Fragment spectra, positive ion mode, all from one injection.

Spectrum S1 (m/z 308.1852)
strong (>30%): 85.028 [C4H5O2+]
medium (5-30%): 147.080 [C10H11O+] 165.090 [C10H13O2+] 249.111 [C14H17O4+ (loss of C3H9N)] 308.184 [precursor]
weak (<5%): 60.082 86.096 110.071 123.044 144.100
Annotation: The ion is C17H26NO4+. (p = 1.00). It comes off at 22.2 min.

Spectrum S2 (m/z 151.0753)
strong (>30%): 77.038 [C6H5+ (loss of C3H6O2)] 78.046 [C6H6+•] 91.054 [C7H7+ (loss of C2H4O2)]
medium (5-30%): 45.034 [C2H5O+] 55.054 [C4H7+ (loss of C5H4O2)] 65.038 [C5H5+ (loss of C4H6O2)] 79.053 [C6H7+ (loss of C3H4O2)] 106.039 108.056 [C7H8O+•] 121.064 [C8H9O+ (loss of CH2O)] 151.074 [precursor]
weak (<5%): 51.023 53.039 55.018 93.034 121.028 123.080 136.052
Annotation: The ion is C9H11O2+. Possibly formed in the source. (p = 1.00). It comes off at 23.5 min.

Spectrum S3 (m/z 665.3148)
strong (>30%): 86.097 [C5H12N+] 242.149 [C11H20N3O3+] 259.091 [C8H13N5O5+•] 294.143 354.164 [C16H24N3O6+] 407.226 500.233 [C21H34N5O9+] 665.313 [precursor]
medium (5-30%): 101.071 [C4H9N2O+] 147.076 [C5H11N2O3+] 276.131 277.118 295.147 326.168 372.177 [C16H26N3O7+] 390.200 482.224 [C21H32N5O8+] 647.301 [C30H43N6O10+ (loss of H2O)]
Annotation: Ion C30H45N6O11+, likely [M+H]+ of C30H44N6O11; structure open. Class: Carboxylic acids and derivatives. (p = 0.98). It comes off at 20.8 min.
Chance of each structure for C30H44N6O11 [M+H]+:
CC(C)CC(NC(=O)C(CCC(=O)O)NC(=O)C(N)CCC(=O)O)C(=O)NC(CCC(N)=O)C(=O)NC(Cc1ccccc1)C(=O)O (in silico) 0.22
not listed 0.78

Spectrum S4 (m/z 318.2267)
strong (>30%): 85.028 [C4H5O2+] 318.227 [precursor]
medium (5-30%): 60.081 [C3H10N+] 97.064 [C6H9O+] 99.043 [C5H7O2+] 139.112 [C9H15O+] 144.101 [C7H14NO2+] 145.049 [C6H9O4+] 241.142 [C13H21O4+ (loss of C3H11NO)]
weak (<5%): 69.070 83.048 135.043 143.000 160.082 173.059 184.071 217.128 270.133
Annotation: [M+H]+ of CAR 9:0;O, C16H31NO5 (rule-based lipid annotation). It comes off at 20.9 min.

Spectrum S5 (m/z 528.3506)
strong (>30%): 498.338 [C23H44N7O5+ (loss of CH2O)] 528.349 [precursor]
weak (<5%): 58.064 70.067 86.097 [C5H12N+] 116.068 156.072 175.119 [C6H15N4O2+] 195.146 241.149 [C7H21N4O5+] 254.133 280.112 296.234 453.224 468.307 499.344 510.171 510.336
Annotation: Formula C24H45N7O6 ([M+H]+), rings plus double bonds: 6. No structure assigned. It comes off at 22.5 min.

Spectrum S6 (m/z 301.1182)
strong (>30%): 241.096 [C14H13N2O2+ (loss of C2H4O2)] 255.111 [C15H15N2O2+ (loss of CH2O2)]
medium (5-30%): 55.018 [C3H3O+] 213.101 [C13H13N2O+ (loss of C3H4O3)] 226.073 [C13H10N2O2+•] 227.117 [C14H15N2O+ (loss of C2H2O3)] 229.097 [C13H13N2O2+ (loss of C3H4O2)] 240.088 [C14H12N2O2+•] 256.098 283.107 [C16H15N2O3+ (loss of H2O)]
weak (<5%): 162.052 198.084 209.107 212.097 225.065 228.100 242.101 268.084
Annotation: Ion C16H17N2O4+, likely [M+H]+ of C16H16N2O4; structure open. (p = 0.90). It comes off at 22.0 min.
Chance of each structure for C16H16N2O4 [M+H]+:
C=CC1=C(C)C(=CC2=NC(=O)C(CCC(=O)O)=C2C)NC1=O 0.16
not listed 0.84

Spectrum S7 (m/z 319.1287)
strong (>30%): 255.111 [C15H15N2O2+ (loss of CH2O2 + H2O)] 256.097 [C15H14NO3+ (loss of CH5NO2)] 283.107 [C16H15N2O3+ (loss of 2 H2O)] 302.102 [C16H16NO5+ (loss of NH3)]
medium (5-30%): 84.044 [C4H6NO+] 116.104 167.070 [C9H11O3+] 198.895 210.089 227.118 [C14H15N2O+ (loss of C2H4O4)] 228.100 [C14H14NO2+ (loss of C2H5NO3)] 240.090 241.093 242.080 [C14H12NO3+ (loss of C2H7NO2)] 284.091 [C16H14NO4+ (loss of H2O + NH3)] 301.117 [C16H17N2O4+ (loss of H2O)] 301.173
weak (<5%): 261.157
Annotation: Ion C16H19N2O5+, likely [M+H]+ of C16H18N2O5; structure open. (p = 0.86). It comes off at 23.3 min.
Chance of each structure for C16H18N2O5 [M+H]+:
C=CC1=C(C)C(=O)NC1=CC1(O)NC(=O)C(CCC(=O)O)=C1C 0.16
C=CC1=C(C)C(=O)NC1(O)C=C1NC(=O)C(CCC(=O)O)=C1C 0.15
C=CC1=C(C)C(O)(C=C2NC(=O)C(CCC(=O)O)=C2C)NC1=O 0.12
C=CC1=C(C)C(=CC2(O)NC(=O)C(CCC(=O)O)=C2C)NC1=O 0.12
not listed 0.45

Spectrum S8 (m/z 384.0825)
strong (>30%): 138.054 [C7H8NO2+ (*c1nccc(OC)c1OC)] 153.077 [C8H11NO2+•] 200.036
medium (5-30%): 107.073
weak (<5%): 89.062 120.080 139.056 152.067 [C3H10N3O4+] 154.082 168.064 170.080 176.071 185.050 201.037 253.076 366.069
Annotation: Putatively Pantoprazole (C16H15F2N3O4S, [M+H]+): COc1ccnc(CS(=O)c2nc3ccc(OC(F)F)cc3[nH]2)c1OC Regioisomers cannot be ruled out by MS2. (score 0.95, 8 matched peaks). It comes off at 23.6 min.

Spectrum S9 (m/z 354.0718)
strong (>30%): 108.044 [C6H6NO+] 110.060 138.055 [C7H8NO2+] 170.026 [C7H8NO2S+] 354.069 [precursor]
medium (5-30%): 44.050 53.039 71.086 86.097 138.023 185.052 [C8H7F2N2O+] 212.001 274.165 321.091
weak (<5%): 139.064 171.028 194.080 322.041
Annotation: C15H13F2N3O3S, [M+H]+: 4'-O-Demethyl pantoprazole sulfide or an isomer (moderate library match). COc1c(CSc2nc3ccc(OC(F)F)cc3[nH]2)[nH]ccc1=O. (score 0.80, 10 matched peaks). It comes off at 22.5 min.

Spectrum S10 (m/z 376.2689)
strong (>30%): 376.269 [precursor]
medium (5-30%): 60.081 [C3H10N+] 83.085 [C6H11+] 85.028 [C4H5O2+] 95.085 [C7H11+] 109.102 [C8H13+] 119.088 121.101 [C9H13+] 144.101 [C7H14NO2+] 151.146 161.131 173.095 [C12H13O+] 179.141 197.152
weak (<5%): 55.018 [C3H3O+] 81.070 [C6H9+] 96.087 127.112 [C8H15O+]
Annotation: Level 3: CAR 12:0;O2 | C19H37NO6 | [M+H]+. The places of the oxygens and of any double bond are not determined. It comes off at 21.7 min.

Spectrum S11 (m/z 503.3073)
strong (>30%): 45.034 89.060 [C4H9O2+ (*CCOCCO)] 133.086 [C6H13O3+ (*CCOCCOCCO)]
medium (5-30%): 87.044 [C4H7O2+] 177.112 [C8H17O4+ (*CCOCCOCCOCCO)]
weak (<5%): 73.065 90.064 117.092 131.070 [C6H11O3+] 134.089 175.096 [C8H15O4+] 221.138 [C10H21O5+ (*CCOCCOCCOCCOCCO)] 265.163 [C12H25O6+ (*CCOCCOCCOCCOCCOCCO)] 503.306 [precursor]
Annotation: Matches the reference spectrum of undecaethylene glycol. Formula C22H46O12, ion [M+H]+, structure OCCOCCOCCOCCOCCOCCOCCOCCOCCOCCOCCO. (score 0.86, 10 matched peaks). It comes off at 21.4 min.

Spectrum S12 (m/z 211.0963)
strong (>30%): 151.075 [C9H11O2+ (loss of C2H4O2)] 165.090 [C10H13O2+ (loss of CH2O2)]
medium (5-30%): 105.071 [C8H9+] 121.063 135.079 150.066 193.085 [C11H13O3+ (loss of H2O)]
weak (<5%): 45.035 55.017 77.038 [C6H5+] 79.054 [C6H7+] 91.054 103.053 108.056 117.069 120.055 133.063 136.051
Annotation: Ion C11H15O4+, likely [M+H]+ of C11H14O4; structure open. (p = 0.96). It comes off at 23.4 min.
Chance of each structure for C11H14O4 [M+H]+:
3-(3,5-dimethoxyphenyl)propanoic acid, COc1cc(CCC(=O)O)cc(OC)c1 0.38
not listed 0.62

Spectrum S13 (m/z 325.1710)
strong (>30%): 109.045 [C7H6F+ fluorobenzyl] 262.101 [C18H13FN+ (loss of C2H9NO)] 325.170 [precursor]
medium (5-30%): 58.065 [C3H8N+ dimethyliminium] 116.049 166.064 [C12H8N+] 234.071 307.160 [C20H20FN2+ (loss of H2O)]
weak (<5%): 46.066 156.080 [C11H10N+] 221.063 235.090 [C17H12F+ (loss of C3H10N2O)] 238.066 [C15H9FNO+ (*C1(c2ccc(F)cc2)OCc2cc(C#N)ccc21)] 242.096 247.077 250.100 263.104 280.112 [C18H15FNO+ (loss of C2H7N)]
Annotation: Neutral formula C20H21FN2O ([M+H]+); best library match Citalopram, SMILES CN(C)CCCC1(c2ccc(F)cc2)OCc2cc(C#N)ccc21. Isomers are not excluded. It comes off at 22.8 min.

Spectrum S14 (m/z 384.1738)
strong (>30%): 253.078 [C15H13N2S+] 384.173 [precursor]
medium (5-30%): 158.117 [C8H16NO2+] 221.106 [C15H13N2+] 254.079 279.094 [C17H15N2S+]
weak (<5%): 59.050 125.131 132.099 136.074 159.113 195.096 197.125 209.082 278.958 280.101 322.137
Annotation: C21H25N3O2S, seen as [M+H]+; assigned to Quetiapine, OCCOCCN1CCN(C2=Nc3ccccc3Sc3ccccc32)CC1. (p = 0.92). It comes off at 23.3 min.
Chance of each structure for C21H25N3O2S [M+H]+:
Quetiapine, OCCOCCN1CCN(C2=Nc3ccccc3Sc3ccccc32)CC1 0.92
not listed 0.08

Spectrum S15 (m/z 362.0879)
strong (>30%): 207.062 [C9H12NaO4+] 265.104 [C12H18NaO5+ (loss of H3NO3S)] 362.086 [precursor]
medium (5-30%): 69.034 [C4H5O+] 113.059 [C6H9O2+] 266.107
weak (<5%): 43.018 59.049 [C3H7O+] 71.013 [C3H3O2+] 81.033 [C5H5O+] 85.028 95.048 [C6H7O+] 119.972 127.039 [C6H7O3+] 185.080 [C9H13O4+] 208.067 225.068 282.128
Annotation: Putatively topiramate (C12H21NO8S, [M+Na]+): CC1(C)OC2COC3(COS(N)(=O)=O)OC(C)(C)OC3C2O1 Isomers are not excluded. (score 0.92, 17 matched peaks). It comes off at 20.9 min.

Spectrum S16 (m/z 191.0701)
strong (>30%): 119.049 [C8H7O+ (loss of C3H4O2)] 132.057 [C9H8O+•] 148.052 [C9H8O2+•] 163.075 [C10H11O2+ (loss of CO)] 191.070 [precursor]
medium (5-30%): 77.038 79.054 [C6H7+] 89.038 [C7H5+] 91.053 103.055 [C8H7+ (loss of C3H4O3)] 105.032 [C7H5O+ (loss of C4H6O2)] 105.071 [C8H9+ (loss of C3H2O3)] 120.057 [C8H8O+•] 133.029 [C8H5O2+ (loss of C3H6O)] 133.064 [C9H9O+ (loss of C2H2O2)] 147.044 [C9H7O2+ coumaroyl acylium] 160.051 [C10H8O2+•] 176.045
Annotation: C11H12O4, seen as [M+H-H2O]+. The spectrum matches 3,4-Dimethoxycinnamic acid, COc1ccc(C=CC(=O)O)cc1OC (MSI level 2). It comes off at 21.3 min.

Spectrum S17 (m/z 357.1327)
strong (>30%): 59.049 [C3H7O+] 127.039 [C6H7O3+] 184.096 [C9H14NO3+] 264.052 [C9H14NO6S+ (loss of C3H11NO2)]
medium (5-30%): 43.019 57.034 [C3H5O+] 81.034 [C5H5O+] 85.029 99.044 [C5H7O2+] 124.075 [C7H10NO+] 140.001 [C2H6NO4S+] 167.070 [C9H11O3+] 185.080 [C9H13O4+] 188.985 [C6H5O5S+] 204.031 206.010 224.021 [C6H10NO6S+]
weak (<5%): 126.055 [C6H8NO2+]
Annotation: Putatively topiramate (C12H21NO8S, [M+NH4]+): CC1(C)OC2COC3(COS(N)(=O)=O)OC(C)(C)OC3C2O1 Stereochemistry is not determined. It comes off at 21.0 min.

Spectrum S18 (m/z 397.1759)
strong (>30%): 351.169 [C21H23N2O3+ (loss of CH2O2)]
medium (5-30%): 190.085 [C11H12NO2+] 352.171 397.175 [precursor]
weak (<5%): 117.069 118.066 164.071 191.087 235.106
Annotation: [M+H]+ of C22H24N2O5: Benazeprilat, O=C(O)CN1C(=O)C(NC(CCc2ccccc2)C(=O)O)CCc2ccccc21, or an isomer much like it. (p = 0.99). It comes off at 21.2 min.
Chance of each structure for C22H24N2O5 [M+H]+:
Benazeprilat, O=C(O)CN1C(=O)C(NC(CCc2ccccc2)C(=O)O)CCc2ccccc21 0.99
not listed 0.01

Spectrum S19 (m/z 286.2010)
strong (>30%): 85.029 [C4H5O2+]
medium (5-30%): 60.081 [C3H10N+] 286.200 [precursor]
weak (<5%): 55.055 97.101 125.096 144.101 227.126 [C12H19O4+ (loss of C3H9N)]
Annotation: The ion is C15H28NO4+. (p = 1.00). It comes off at 21.1 min.

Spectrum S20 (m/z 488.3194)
strong (>30%): 488.318 [precursor]
medium (5-30%): 86.096 [C5H12N+] 175.118 [C6H15N4O2+] 271.176 [C12H23N4O3+]
weak (<5%): 97.075 [C5H9N2+] 103.073 112.090 173.126 201.123 [C9H17N2O3+] 237.120 [C7H17N4O5+] 250.194 272.176 288.198 314.207 [C15H28N3O4+] 407.679 413.255 470.225 471.290 [C21H39N6O6+ (loss of NH3)]
Annotation: The ion is C21H42N7O6+. (p = 0.96). It comes off at 23.1 min.

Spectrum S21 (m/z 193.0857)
strong (>30%): 151.074 [C9H11O2+ (loss of C2H2O)] 165.090 [C10H13O2+ (loss of CO)]
medium (5-30%): 77.038 [C6H5+] 79.054 [C6H7+] 91.054 [C7H7+] 103.053 [C8H7+ (loss of C3H6O3)] 105.069 [C8H9+ (loss of C3H4O3)] 120.056 121.064 [C8H9O+ (loss of C3H4O2)] 135.080 [C9H11O+ (loss of C2H2O2)] 150.067
weak (<5%): 67.054 78.046 123.078 133.064 133.098 134.074 193.087 [precursor]
Annotation: The ion is C11H13O3+. (p = 1.00). It comes off at 23.5 min.

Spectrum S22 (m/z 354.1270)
strong (>30%): 253.078 [C15H13N2S+] 354.126 [precursor]
medium (5-30%): 84.081 [C5H10N+] 210.036 [C13H8NS+] 221.106 [C15H13N2+] 279.094 [C17H15N2S+ (loss of C2H5NO2)]
weak (<5%): 56.050 99.092 102.053 180.081 227.067 247.121 254.081 267.094 269.018 308.119 310.135
Annotation: Ion C19H20N3O2S+, likely [M+H]+ of C19H19N3O2S; structure open. Class: Benzothiazepines. (p = 0.99). It comes off at 23.7 min.
Chance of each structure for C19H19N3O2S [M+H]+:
O=C(O)CN1CCN(C2=Nc3ccccc3Sc3ccccc32)CC1 (in silico) 0.20
not listed 0.80

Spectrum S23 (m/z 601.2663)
strong (>30%): 301.117 [C16H17N2O4+] 301.151 [C12H21N4O5+] 601.264 [precursor]
medium (5-30%): 255.111 [C15H15N2O2+] 285.122 [C16H17N2O3+] 299.137 [C17H19N2O3+] 300.145 [C14H22NO6+] 393.145 [C22H21N2O5+] 411.155 [C22H23N2O6+]
weak (<5%): 191.117 [C11H15N2O+] 283.105 284.127 302.120 302.156 351.134 365.147 375.132 412.155
Annotation: Ion C33H37N4O7+, likely [M+H]+ of C33H36N4O7; structure open. Class: Tetrapyrroles and derivatives. (p = 0.94). It comes off at 23.5 min.

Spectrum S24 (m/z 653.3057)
strong (>30%): 251.150 635.292 [C31H39N8O7+ (loss of H2O)] 653.303 [precursor]
medium (5-30%): 110.071 [C5H8N3+] 166.060 [C7H8N3O2+] 234.122 [C12H16N3O2+] 403.160 437.228 540.218 [C25H30N7O7+] 566.273 [C28H36N7O6+ (loss of C3H5NO2)] 568.213 [C26H30N7O8+ (loss of C5H11N)] 625.308 [C30H41N8O7+ (loss of CO)] 636.293
weak (<5%): 223.155 [C11H19N4O+] 324.144 385.150 386.133 [C19H20N3O6+] 607.296 [C30H39N8O6+ (loss of CH2O2)]
Annotation: Ion C31H41N8O8+, likely [M+H]+ of C31H40N8O8; structure open. (p = 0.99). It comes off at 22.0 min.
Chance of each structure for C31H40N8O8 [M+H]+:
CCC(C)C1NC(=O)C(Cc2cnc[nH]2)NC(=O)C(Cc2c[nH]c3ccccc23)NC(=O)C(CCC(=O)O)NC(=O)C(CO)NC1=O (in silico) 0.11
CC(C)CC1NC(=O)C(Cc2cnc[nH]2)NC(=O)C(Cc2c[nH]c3ccccc23)NC(=O)C(CCC(=O)O)NC(=O)C(CO)NC1=O (in silico) 0.05
not listed 0.84

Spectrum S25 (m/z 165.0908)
strong (>30%): 77.038 [C6H5+ (loss of C4H8O2)] 79.054 [C6H7+ (loss of C4H6O2)] 103.054 [C8H7+ (loss of C2H6O2)] 105.070 [C8H9+ (loss of C2H4O2)] 150.067 [C9H10O2+•] 165.091 [precursor]
medium (5-30%): 67.053 [C5H7+ (loss of C5H6O2)] 89.039 [C7H5+ (loss of C3H8O2)] 91.054 [C7H7+ (loss of C3H6O2)] 119.048 [C8H7O+ (loss of C2H6O)] 120.056 [C8H8O+•] 133.063 135.045 135.079 [C9H11O+ (loss of CH2O)]
weak (<5%): 122.073 134.070 137.099 149.059 [C9H9O2+ (loss of CH4)]
Annotation: The ion is C10H13O2+. Possibly formed in the source. (p = 1.00) Possibly an in-source product of S21. It comes off at 23.5 min.

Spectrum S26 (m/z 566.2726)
strong (>30%): 251.149 437.228 [C23H29N6O3+] 566.272 [precursor]
medium (5-30%): 110.071 [C5H8N3+] 166.061 [C7H8N3O2+] 223.154 234.123 [C12H16N3O2+] 324.144 435.174 453.188 481.182 [C23H25N6O6+ (loss of C5H11N)] 538.278 [C27H36N7O5+ (loss of CO)]
weak (<5%): 252.149 [C16H18N3+] 306.120 316.130 [C17H14N7+] 438.229 449.215 482.187
Annotation: Ion C28H36N7O6+, likely [M+H]+ of C28H35N7O6; structure open. Class: Carboxylic acids and derivatives. (p = 0.98). It comes off at 22.0 min.

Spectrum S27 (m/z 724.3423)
strong (>30%): 706.328 [C34H44N9O8+ (loss of H2O)] 724.341 [precursor]
medium (5-30%): 251.148 [C11H23O6+] 566.268 [C23H36N9O8+] 696.346 [C33H46N9O8+ (loss of CO)] 707.330
weak (<5%): 110.070 [C5H8N3+] 234.123 [C12H16N3O2+] 324.144 437.230 456.183 538.262 567.270 606.331 611.254 [C28H35N8O8+] 635.289 653.305 [C31H41N8O8+ (loss of C3H5NO)] 697.347
Annotation: Ion C34H46N9O9+, likely [M+H]+ of C34H45N9O9; structure open. (p = 0.94). It comes off at 22.0 min.
Chance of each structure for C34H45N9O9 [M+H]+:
CCC(C)C1NC(=O)C(Cc2cnc[nH]2)NC(=O)C(Cc2c[nH]c3ccccc23)NC(=O)C(CCC(=O)O)NC(=O)C(CO)NC(=O)C(C)NC1=O (in silico) 0.06
CC(C)CC1NC(=O)C(C)NC(=O)C(CO)NC(=O)C(CCC(=O)O)NC(=O)C(Cc2c[nH]c3ccccc23)NC(=O)C(Cc2cnc[nH]2)NC1=O (in silico) 0.04
not listed 0.90

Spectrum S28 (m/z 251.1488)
strong (>30%): 86.096 [C5H12N+] 110.071 [C5H8N3+]
medium (5-30%): 43.019 [C2H3O+] 69.070 [C5H9+] 83.060 [C4H7N2+] 85.029 [C4H5O2+] 94.051 166.060 [C7H8N3O2+ (loss of C5H11N)] 169.074 178.133 [C10H16N3+ (loss of C2H3NO2)] 190.133 [C11H16N3+ (loss of CH3NO2)] 223.154 [C11H19N4O+ (loss of CO)] 234.127 251.148 [precursor]
weak (<5%): 68.051 77.037 187.110 188.986
Annotation: Formula only (level 4): ion C12H19N4O2+; adduct uncertain. Co-elutes with S26, which gives this ion as a fragment: possibly formed in the source. It comes off at 22.1 min.

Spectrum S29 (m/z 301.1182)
strong (>30%): 241.096 [C14H13N2O2+ (loss of C2H4O2)] 255.112 [C15H15N2O2+ (loss of CH2O2)]
medium (5-30%): 85.029 [C4H5O2+] 210.090 [C14H12NO+ (loss of C2H5NO3)] 213.102 [C13H13N2O+ (loss of C3H4O3)] 227.080 [C13H11N2O2+ (loss of C3H6O2)] 227.116 [C14H15N2O+ (loss of C2H2O3)] 240.088 [C14H12N2O2+•] 256.097 [C15H14NO3+ (loss of CH3NO)] 283.107 [C16H15N2O3+ (loss of H2O)]
weak (<5%): 86.032 212.102 226.073 228.102 238.085 242.103 266.080 268.085
Annotation: Ion C16H17N2O4+, likely [M+H]+ of C16H16N2O4; structure open. (p = 0.86). It comes off at 22.8 min.

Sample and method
Organism or sample type: Homo sapiens
Acquired on: 6545 Q-TOF LC/MS
Data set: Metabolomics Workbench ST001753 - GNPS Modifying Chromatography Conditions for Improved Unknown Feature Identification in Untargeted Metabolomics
Keywords: GNPS
Accession: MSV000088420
